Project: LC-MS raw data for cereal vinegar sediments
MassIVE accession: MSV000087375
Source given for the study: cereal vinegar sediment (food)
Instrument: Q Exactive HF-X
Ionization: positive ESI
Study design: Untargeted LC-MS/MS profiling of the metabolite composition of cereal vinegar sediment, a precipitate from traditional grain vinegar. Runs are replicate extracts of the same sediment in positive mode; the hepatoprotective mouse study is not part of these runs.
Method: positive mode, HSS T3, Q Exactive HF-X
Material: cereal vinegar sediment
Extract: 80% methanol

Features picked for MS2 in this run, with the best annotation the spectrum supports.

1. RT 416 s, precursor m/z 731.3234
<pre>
70.066:100 C4H8N+
72.081:11 C4H10N+
86.097:19 C5H12N+
110.072:11 C5H8N3+
116.071:35 C5H10NO2+
136.076:38 C8H10NO+
199.108:32 C9H15N2O3+
227.103:80 C10H15N2O4+
233.129:75 C13H17N2O2+
261.124:67 C14H17N2O3+
279.135:26 C14H19N2O4+
356.146:63
376.187:14
453.200:13
</pre>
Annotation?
Likely formula C34H46N6O12 ([M+H]+, ion C34H47N6O12+). Likely class: Polypeptides.

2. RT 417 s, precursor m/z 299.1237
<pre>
70.066:14 C4H8N+
86.097:18 C5H12N+
116.071:9 C5H10NO2+
128.071:17 C6H10NO2+
147.092:28 C9H11N2+
156.139:7
165.103:100 C9H13N2O+
182.082:17 C9H12NO3+
197.129:32 C10H17N2O2+
253.119:12 C12H17N2O4+ (loss of CH2O2)
255.098:19 C11H15N2O5+ (loss of C2H4O)
281.115:12 C13H17N2O5+ (loss of H2O)
281.152:8
299.128:28 precursor
</pre>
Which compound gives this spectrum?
The ion is C13H19N2O6+.

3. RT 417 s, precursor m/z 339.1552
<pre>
70.066:21 C4H8N+
72.082:13 C4H10N+
86.097:18 C5H12N+
100.076:79 C5H10NO+
110.072:31
146.082:100 C6H12NO3+
156.078:35
166.087:19 C9H12NO2+
177.055:26 C10H9O3+
197.129:13 C10H17N2O2+
236.176:16
293.151:28 C15H21N2O4+ (loss of CH2O2)
321.146:17 C16H21N2O5+ (loss of H2O)
339.158:48 precursor
</pre>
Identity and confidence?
Likely formula C16H22N2O6 ([M+H]+, ion C16H23N2O6+). Likely class: Carboxylic acids and derivatives.

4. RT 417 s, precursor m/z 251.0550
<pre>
188.045:8
205.050:7 C11H9O4+ (loss of CH2O2)
233.045:100 C12H9O5+ (loss of H2O)
233.129:4
234.049:3
251.054:4 precursor
</pre>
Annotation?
Best ion formula, uncertain: C12H11O6+.

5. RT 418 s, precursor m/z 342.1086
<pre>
70.066:35 C4H8N+
72.082:4
81.034:3
86.097:5
209.072:64 C13H9N2O+
227.082:100 C13H11N2O2+
236.130:8
245.114:8
264.124:5
282.135:4
283.167:4
296.140:7
324.147:7
342.109:27 precursor
</pre>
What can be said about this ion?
Formula only (level 4): C17H15N3O5, [M+H]+.

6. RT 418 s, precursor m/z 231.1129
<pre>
70.066:4 C4H8N+
72.082:5 C4H10N+
84.045:2 C4H6NO+
86.097:8
91.055:4 C7H7+
111.045:1 C6H7O2+
128.108:1
130.066:2 C9H8N+
144.102:1
175.087:10 C10H11N2O+ (loss of C3H4O)
186.092:5 C12H12NO+ (loss of CH3NO)
190.051:1
203.118:12 C12H15N2O+ (loss of CO)
231.113:100 precursor
</pre>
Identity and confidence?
The ion is C13H15N2O2+. Likely class: Carboxylic acids and derivatives.

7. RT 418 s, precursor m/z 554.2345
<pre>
70.066:74 C4H8N+
72.082:17 C4H10N+
86.097:21 C5H12N+
110.072:21 C5H8N3+
198.092:17 C13H12NO+
228.104:20 C14H14NO2+
245.113:62
264.124:56 C14H18NO4+
295.145:54 C18H19N2O2+
343.166:36 C19H23N2O4+
470.192:100 C21H30N2O10+•
500.202:18 C22H32N2O11+•
518.213:33
536.207:19
</pre>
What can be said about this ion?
Likely formula C25H35N3O11 ([M+H]+, ion C25H36N3O11+). Likely class: Carboxylic acids and derivatives.

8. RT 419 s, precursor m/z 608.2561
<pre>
70.066:100 C4H8N+
72.082:8 C4H10N+
86.097:13 C5H12N+
110.072:12 C5H8N3+
120.081:12 C8H10N+
166.086:18 C9H12NO2+
199.108:39 C9H15N2O3+
217.082:11 C6H11N5O4+•
217.134:23 C13H17N2O+
227.103:44 C10H15N2O4+
245.129:8
253.117:12
259.093:9 C10H15N2O6+
356.147:14 C15H22N3O7+
</pre>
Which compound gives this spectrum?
Likely formula C27H37N5O11 ([M+H]+, ion C27H38N5O11+). Likely class: Polypeptides.

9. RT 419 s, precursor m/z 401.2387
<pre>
70.066:40 C4H8N+
72.082:100 C4H10N+
86.097:46 C5H12N+
110.072:29 C5H8N3+
116.071:43 C5H10NO2+
151.039:14 C8H7O3+
152.082:51 C7H10N3O+
180.078:36 C8H10N3O2+
185.165:20 C10H21N2O+
187.108:15 C8H15N2O3+
221.129:27 C12H17N2O2+
239.140:14 C12H19N2O3+
269.150:47 C13H21N2O4+
383.213:23
</pre>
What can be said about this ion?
Likely formula C18H32N4O6 ([M+H]+, ion C18H33N4O6+).

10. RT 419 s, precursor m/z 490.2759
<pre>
70.066:50 C4H8N+
86.097:26 C5H12N+
116.071:31 C5H10NO2+
215.140:25 C10H19N2O3+
216.124:40 C10H18NO4+
230.140:78 C11H20NO4+
234.135:20 C10H20NO5+
248.150:37 C11H22NO5+
263.176:71 C15H23N2O2+
291.171:52
311.198:42 C16H27N2O4+
406.235:100 C21H32N3O5+ (loss of CH8O4)
436.246:27 C22H34N3O6+ (loss of 3 H2O)
454.257:42 C22H36N3O7+ (loss of 2 H2O)
</pre>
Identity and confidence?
Likely formula C22H39N3O9 ([M+H]+, ion C22H40N3O9+). Likely class: Carboxylic acids and derivatives.

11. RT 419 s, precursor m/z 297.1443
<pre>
70.066:27 C4H8N+
86.097:10 C5H12N+
96.045:12 C5H6NO+
116.071:7 C5H10NO2+
136.040:10 C7H6NO2+
138.056:8 C7H8NO2+
154.087:100 C8H12NO2+
180.103:5 C10H14NO2+
231.114:12 C13H15N2O2+ (loss of CH6O3)
233.130:12 C13H17N2O2+ (loss of CH2O2 + H2O)
251.140:23 C13H19N2O3+ (loss of CH2O2)
261.124:8 C14H17N2O3+ (loss of 2 H2O)
279.135:20 C14H19N2O4+ (loss of H2O)
297.146:88 precursor
</pre>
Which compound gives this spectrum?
Likely formula C14H20N2O5 ([M+H]+, ion C14H21N2O5+).

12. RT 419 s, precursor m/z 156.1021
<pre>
69.034:1 C4H5O+ (loss of C4H9NO)
84.045:1
86.061:15 C4H8NO+ (loss of C4H6O)
86.097:1
110.097:10 C7H12N+ (loss of CH2O2)
138.092:27 C8H12NO+ (loss of H2O)
156.102:100 precursor
</pre>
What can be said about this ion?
The ion is C8H14NO2+.

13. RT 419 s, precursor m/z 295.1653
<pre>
72.082:10 C4H10N+
86.097:98 C5H12N+
96.045:39 C5H6NO+
110.061:7 C6H8NO+
116.071:14 C5H10NO2+
118.087:8 C5H12NO2+
120.081:18 C8H10N+
136.076:39 C8H10NO+
165.055:6 C9H9O3+
166.087:9 C9H12NO2+
182.082:14 C9H12NO3+
231.114:93 C13H15N2O2+ (loss of C2H8O2)
277.125:10
295.167:100 precursor
</pre>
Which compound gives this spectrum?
Best ion formula, uncertain: C15H23N2O4+. Likely class: Carboxylic acids and derivatives.

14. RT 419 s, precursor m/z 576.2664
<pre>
70.066:100 C4H8N+
86.097:17 C5H12N+
98.061:14 C5H8NO+
116.071:13 C5H10NO2+
120.081:35 C8H10N+
126.056:19 C6H8NO2+
195.114:15 C10H15N2O2+
213.124:22 C10H17N2O3+
217.134:62 C13H17N2O+
235.089:19
245.129:52 C14H17N2O2+
332.159:19 C14H24N2O7+•
447.226:12 C22H31N4O6+
479.215:31 C22H31N4O8+ (loss of C5H7NO)
</pre>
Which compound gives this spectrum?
Likely formula C27H37N5O9 ([M+H]+, ion C27H38N5O9+). Likely class: Polypeptides.

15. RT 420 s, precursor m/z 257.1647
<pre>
98.097:4 C6H12N+
111.045:9
121.065:100 C8H9O+
137.108:29 C8H13N2+
148.076:4 C9H10NO+
257.165:11 precursor
</pre>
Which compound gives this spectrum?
The ion is C16H21N2O+.

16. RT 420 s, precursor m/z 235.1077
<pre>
60.045:13 C2H6NO+
87.056:7 C3H7N2O+
120.081:58 C8H10N+
154.050:12 C7H8NO3+ (loss of C5H7N)
162.092:18 C10H12NO+ (loss of C2H3NO2)
164.035:6 C8H6NO3+ (loss of C4H9N)
176.071:23 C10H10NO2+ (loss of C2H5NO)
182.045:48
187.123:8
189.103:8 C11H13N2O+ (loss of CH2O2)
194.082:100 C10H12NO3+ (loss of C2H3N)
207.113:42 C11H15N2O2+ (loss of CO)
217.100:7
217.134:19
</pre>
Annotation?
The ion is C12H15N2O3+. Likely class: Carboxylic acids and derivatives.

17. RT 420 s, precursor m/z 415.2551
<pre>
70.066:31 C4H8N+
72.082:100 C4H10N+
86.097:20 C5H12N+
110.072:9 C5H8N3+
116.071:45 C5H10NO2+
128.071:9 C6H10NO2+
173.129:10 C8H17N2O2+
183.113:53 C9H15N2O2+
183.150:18 C10H19N2O+
201.124:22 C9H17N2O3+
211.145:11 C11H19N2O2+
215.140:19 C10H19N2O3+
282.182:13 C14H24N3O3+
397.180:7
</pre>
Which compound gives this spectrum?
Likely formula C19H34N4O6 ([M+H]+, ion C19H35N4O6+).

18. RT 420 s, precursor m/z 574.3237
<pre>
70.066:32 C4H8N+
72.082:8 C4H10N+
86.097:5 C5H12N+
110.072:4
116.071:13 C5H10NO2+
136.076:5 C8H10NO+
177.055:3
197.129:6 C10H17N2O2+
213.124:100 C10H17N2O3+
235.145:18 C13H19N2O2+
263.140:18 C14H19N2O3+
</pre>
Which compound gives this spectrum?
The ion is C29H44N5O7+. Likely class: Polypeptides.

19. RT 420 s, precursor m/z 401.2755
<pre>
70.066:29 C4H8N+
72.082:100 C4H10N+
86.097:74 C5H12N+
110.072:21 C5H8N3+
116.071:28 C5H10NO2+
147.113:8 C6H15N2O2+
152.082:36 C7H10N3O+
180.078:29 C8H10N3O2+
185.165:79 C10H21N2O+
189.124:33 C8H17N2O3+
213.160:47 C11H21N2O2+
221.129:18
239.141:7 C12H19N2O3+
269.150:39 C13H21N2O4+
</pre>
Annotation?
Likely formula C19H36N4O5 ([M+H]+, ion C19H37N4O5+). Likely class: Polypeptides.

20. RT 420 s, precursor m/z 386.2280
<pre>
70.066:22 C4H8N+
72.082:25 C4H10N+
86.097:27 C5H12N+
116.071:25 C5H10NO2+
130.087:11 C6H12NO2+
144.102:100 C7H14NO2+
154.087:11 C8H12NO2+
171.150:7 C9H19N2O+
197.129:7 C10H17N2O2+
225.123:8
227.139:8 C11H19N2O3+
243.136:10 C11H19N2O4+
243.171:24 C12H23N2O3+
253.155:13 C13H21N2O3+
</pre>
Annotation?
Likely formula C18H31N3O6 ([M+H]+, ion C18H32N3O6+).

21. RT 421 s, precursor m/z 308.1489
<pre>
69.034:4 C4H5O+
70.066:8 C4H8N+
86.097:9 C5H12N+
97.029:5 C5H5O2+
116.071:5 C5H10NO2+
145.029:8 C9H5O2+
177.055:100 C10H9O3+
196.109:6
244.097:4
254.117:6
262.156:4
272.128:19
290.139:64 C16H20NO4+ (loss of H2O)
308.153:39 precursor
</pre>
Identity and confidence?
Likely formula C16H21NO5 ([M+H]+, ion C16H22NO5+).

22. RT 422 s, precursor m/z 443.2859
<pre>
70.066:73 C4H8N+
72.082:33 C4H10N+
86.097:68 C5H12N+
116.071:24 C5H10NO2+
128.071:29 C6H10NO2+
148.061:24 C5H10NO4+
183.150:76 C10H19N2O+
197.129:21 C10H17N2O2+
201.124:18 C9H17N2O3+
211.145:100 C11H19N2O2+
215.139:16 C10H19N2O3+
219.098:15 C8H15N2O5+
229.119:55 C10H17N2O4+
330.203:35 C15H28N3O5+
</pre>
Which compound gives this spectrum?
Likely formula C21H38N4O6 ([M+H]+, ion C21H39N4O6+). Likely class: Polypeptides.

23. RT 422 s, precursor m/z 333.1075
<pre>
70.066:13 C4H8N+
86.097:34
87.101:7
130.050:9 C5H8NO3+
174.113:20
188.148:6
245.129:7 C14H17N2O2+ (loss of C2O4)
255.077:12 C14H11N2O3+ (loss of C2H6O3)
269.094:7 C15H13N2O3+ (loss of CH2O2 + H2O)
287.104:34 C15H15N2O4+ (loss of CH2O2)
297.089:13 C16H13N2O4+ (loss of 2 H2O)
315.099:56 C16H15N2O5+ (loss of H2O)
315.137:6
333.109:100 precursor
</pre>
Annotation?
C16H17N2O6+ fits the precursor and fragments; [M+H]+ of C16H16N2O6. Structure not assigned.

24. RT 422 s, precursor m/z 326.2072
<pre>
70.066:100 C4H8N+
107.050:15 C7H7O+
116.071:22 C5H10NO2+
136.076:70 C8H10NO+
147.092:8 C9H11N2+
165.103:10 C9H13N2O+
169.134:21 C9H17N2O+
183.150:81 C10H19N2O+
197.129:10 C10H17N2O2+
211.145:23 C11H19N2O2+
221.093:13
229.156:44 C11H21N2O3+ (loss of C5H7NO)
309.146:15
326.204:22
</pre>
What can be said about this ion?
Likely formula C16H27N3O4 ([M+H]+, ion C16H28N3O4+).
Chance of each structure for C16H27N3O4 [M+H]+: Ile-Pro-Pro, CCC(C)C(N)C(=O)N1CCCC1C(=O)N1CCCC1C(=O)O (0.13); Pro-Ile-Pro, CCC(C)C(NC(=O)C1CCCN1)C(=O)N1CCCC1C(=O)O (0.09); Leu-Pro-Pro, CC(C)CC(N)C(=O)N1CCCC1C(=O)N1CCCC1C(=O)O (0.07); Pro-Leu-Pro, CC(C)CC(NC(=O)C1CCCN1)C(=O)N1CCCC1C(=O)O (0.06); none of these (0.65)

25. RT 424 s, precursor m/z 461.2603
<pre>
70.066:36 C4H8N+
72.082:14 C4H10N+
86.097:100 C5H12N+
110.072:17 C5H8N3+
116.071:9 C5H10NO2+
130.087:10 C6H12NO2+
148.061:10 C5H10NO4+
173.129:27 C8H17N2O2+
187.145:9 C9H19N2O2+
201.124:23 C9H17N2O3+
215.139:9 C10H19N2O3+
261.145:16 C11H21N2O5+
373.139:11
443.189:9
</pre>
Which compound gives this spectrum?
Likely formula C20H36N4O8 ([M+H]+, ion C20H37N4O8+).

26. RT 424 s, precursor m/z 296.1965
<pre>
70.066:8 C4H8N+
72.082:11 C4H10N+
90.056:9 C3H8NO2+
96.045:100 C5H6NO+
97.048:17
112.040:21 C5H6NO2+
116.071:21 C5H10NO2+
123.092:11 C7H11N2+
136.076:10 C8H10NO+
154.087:76 C8H12NO2+
165.103:33 C9H13N2O+
174.113:9 C8H16NO3+
251.140:8 C13H19N2O3+ (loss of C2H7N)
278.140:10
</pre>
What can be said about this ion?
Formula only (level 4): ion C15H26N3O3+; adduct uncertain.

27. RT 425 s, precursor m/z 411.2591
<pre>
70.066:19 C4H8N+
72.082:37 C4H10N+
86.097:5 C5H12N+
116.071:16 C5H10NO2+
169.134:32 C9H17N2O+
197.129:100 C10H17N2O2+
215.140:6 C10H19N2O3+
264.179:5
296.198:13 C15H26N3O3+
312.193:7 C15H26N3O4+ (loss of C5H9NO)
</pre>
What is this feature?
Likely formula C20H34N4O5 ([M+H]+, ion C20H35N4O5+). Likely class: Polypeptides.
Chance of each structure for C20H34N4O5 [M+H]+: CC(C)C(N)C(=O)N1CCCC1C(=O)NC(C(=O)N1CCCC1C(=O)O)C(C)C (in silico) (0.21); Pro-Val-Val-Pro, CC(C)C(NC(=O)C1CCCN1)C(=O)NC(C(=O)N1CCCC1C(=O)O)C(C)C (0.04); none of these (0.75)

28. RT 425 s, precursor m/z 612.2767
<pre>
70.066:83 C4H8N+
110.072:22 C5H8N3+
116.071:4 C5H10NO2+
120.081:38 C8H10N+
156.077:59 C6H10N3O2+
166.062:3
207.125:15 C10H15N4O+
235.120:71 C11H15N4O2+
253.130:100
342.145:3
566.277:3
612.286:19 precursor
</pre>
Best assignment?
Likely formula C29H37N7O8 ([M+H]+, ion C29H38N7O8+).

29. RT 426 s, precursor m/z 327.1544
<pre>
70.066:46 C4H8N+
72.082:18 C4H10N+
86.097:21 C5H12N+
107.050:21 C7H7O+
116.071:16 C5H10NO2+
136.076:100 C8H10NO+
147.092:26 C9H11N2+
163.087:40 C9H11N2O+
165.103:37 C9H13N2O+
195.113:41 C10H15N2O2+
215.140:48 C10H19N2O3+
221.093:19 C11H13N2O3+
229.156:31 C11H21N2O3+ (loss of C4H2O3)
309.146:53 C15H21N2O5+ (loss of H2O)
</pre>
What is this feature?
Likely formula C15H22N2O6 ([M+H]+, ion C15H23N2O6+).

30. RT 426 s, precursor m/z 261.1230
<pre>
70.066:61 C4H8N+
72.082:5 C4H10N+
86.097:47 C5H12N+
98.061:14 C5H8NO+
102.056:46 C4H8NO2+
107.050:10 C7H7O+
128.107:8
136.076:57 C8H10NO+
148.097:13
155.082:11 C7H11N2O2+
215.118:5 C13H15N2O+ (loss of CH2O2)
233.129:11 C13H17N2O2+ (loss of CO)
243.078:9
261.124:100 precursor
</pre>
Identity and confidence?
The ion is C14H17N2O3+. Likely class: Carboxylic acids and derivatives.
